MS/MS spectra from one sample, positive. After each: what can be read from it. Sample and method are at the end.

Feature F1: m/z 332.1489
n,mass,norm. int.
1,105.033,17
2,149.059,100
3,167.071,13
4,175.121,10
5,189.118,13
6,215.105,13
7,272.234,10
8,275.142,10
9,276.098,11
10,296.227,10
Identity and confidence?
Composition C18H22NO5+; not identified further. (p = 0.92). RT = 105 s.
Peak formulas, by exact mass: 105.033: C7H5O+; 149.059: C9H9O2+; 167.071: C9H11O3+; 215.105: C14H15O2+

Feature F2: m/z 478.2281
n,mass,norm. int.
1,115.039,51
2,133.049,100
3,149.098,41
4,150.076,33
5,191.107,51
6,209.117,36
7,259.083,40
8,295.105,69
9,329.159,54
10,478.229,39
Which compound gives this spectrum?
Composition C21H36NO11+; not identified further. (p = 1.00). RT = 148 s.
Peak formulas, by exact mass: 115.039: C5H7O3+; 133.049: C5H9O4+; 150.076: C5H12NO4+; 191.107: C12H15O2+; 209.117: C12H17O3+; 329.159: C16H25O7+; 478.229: C21H36NO11+ precursor

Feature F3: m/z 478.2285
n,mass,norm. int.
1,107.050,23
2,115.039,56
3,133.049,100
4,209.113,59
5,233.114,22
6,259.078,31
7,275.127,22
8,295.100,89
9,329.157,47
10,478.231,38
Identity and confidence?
C21H32O11, [M+NH4]+, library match (level 2). SMILES C1OC(OCC2OC(OC(C)CCc3ccc(O)cc3)C(O)C(O)C2O)C(O)C1(O)CO No standard was run, so an isomer is possible. RT = 150 s.
Peak formulas, by exact mass: 107.050: C7H7O+; 115.039: C5H7O3+; 133.049: C5H9O4+; 295.100: C11H19O9+; 329.157: C16H25O7+; 478.231: C21H36NO11+ precursor

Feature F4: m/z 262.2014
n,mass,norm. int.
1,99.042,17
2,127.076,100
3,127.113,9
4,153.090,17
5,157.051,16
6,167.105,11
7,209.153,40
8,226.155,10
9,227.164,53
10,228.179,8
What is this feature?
Composition C13H28NO4+; not identified further. (p = 0.96). RT = 157 s.
Peak formulas, by exact mass: 127.076: C7H11O2+; 167.105: C10H15O2+ (loss of C3H13NO2); 209.153: C13H21O2+ (loss of 2 H2O + NH3); 227.164: C13H23O3+ (loss of H2O + NH3)

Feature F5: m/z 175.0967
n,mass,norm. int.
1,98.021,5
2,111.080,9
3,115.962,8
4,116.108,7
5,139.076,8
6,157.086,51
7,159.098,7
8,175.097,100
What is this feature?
C8H15O4+; most likely C8H14O4 as [M+H]+. No structure assigned. (p = 0.94). RT = 160 s.
Peak formulas, by exact mass: 111.080: C7H11O+ (loss of CH2O2 + H2O); 139.076: C8H11O2+ (loss of 2 H2O); 157.086: C8H13O3+ (loss of H2O); 175.097: C8H15O4+ precursor
Structure candidates for C8H14O4 [M+H]+, most likely first: Suberic acid, O=C(O)CCCCCCC(=O)O (29%); not listed (71%)

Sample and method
Organism or sample type: Homo sapiens
Acquired on: maXis
Preparation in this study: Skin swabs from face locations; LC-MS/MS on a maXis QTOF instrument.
Material: facial skin swab
Time: day 1, 24 hours after first use
Treatment: Colgate facial cleanser
Data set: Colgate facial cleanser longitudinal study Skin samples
